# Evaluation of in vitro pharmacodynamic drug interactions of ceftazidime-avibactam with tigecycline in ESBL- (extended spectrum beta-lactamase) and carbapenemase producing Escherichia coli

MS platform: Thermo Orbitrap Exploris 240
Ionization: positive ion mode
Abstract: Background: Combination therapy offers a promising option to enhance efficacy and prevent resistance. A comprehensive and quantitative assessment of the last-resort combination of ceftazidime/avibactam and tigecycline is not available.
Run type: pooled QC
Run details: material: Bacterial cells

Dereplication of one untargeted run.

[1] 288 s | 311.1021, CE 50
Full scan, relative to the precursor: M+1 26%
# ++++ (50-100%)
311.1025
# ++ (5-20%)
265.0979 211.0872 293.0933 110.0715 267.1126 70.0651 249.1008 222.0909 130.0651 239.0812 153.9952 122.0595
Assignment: The ion is C17H15N2O4+. (p = 0.98)

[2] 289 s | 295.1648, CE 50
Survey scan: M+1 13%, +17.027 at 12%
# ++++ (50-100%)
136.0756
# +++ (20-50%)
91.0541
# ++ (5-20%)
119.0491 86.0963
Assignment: Assigned ions: 136.0756 C8H10NO+, 119.0491 C8H7O+, 91.0541 C7H7+, 86.0963 C5H12N+. H-Tyr-Leu-OH, CC(C)CC(NC(=O)C(N)Cc1ccc(O)cc1)C(=O)O or a close isomer (C15H22N2O4, [M+H]+). Class: Carboxylic acids and derivatives. (p = 0.95).
Candidates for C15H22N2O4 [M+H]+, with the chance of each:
  H-Tyr-Leu-OH, CC(C)CC(NC(=O)C(N)Cc1ccc(O)cc1)C(=O)O, p=40%
  H-Tyr-Ile-OH, CCC(C)C(NC(=O)C(N)Cc1ccc(O)cc1)C(=O)O, p=9%
  something else, p=51%

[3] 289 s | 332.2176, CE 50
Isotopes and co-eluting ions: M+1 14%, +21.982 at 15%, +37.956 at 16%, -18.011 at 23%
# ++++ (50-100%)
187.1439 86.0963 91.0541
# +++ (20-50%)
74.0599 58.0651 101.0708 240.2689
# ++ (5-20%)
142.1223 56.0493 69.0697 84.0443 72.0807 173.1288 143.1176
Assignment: Fragments: 187.1439 C9H19N2O2+, 86.0963 C5H12N+. C15H30N3O5+; most likely C15H29N3O5 as [M+H]+. No structure assigned. (p = 0.97).
Candidates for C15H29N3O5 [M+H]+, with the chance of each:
  Ile-Thr-Val, CCC(C)C(N)C(=O)NC(C(=O)NC(C(=O)O)C(C)C)C(C)O, p=50%
  Leu-Thr-Val, CC(C)CC(N)C(=O)NC(C(=O)NC(C(=O)O)C(C)C)C(C)O, p=8%
  something else, p=42%
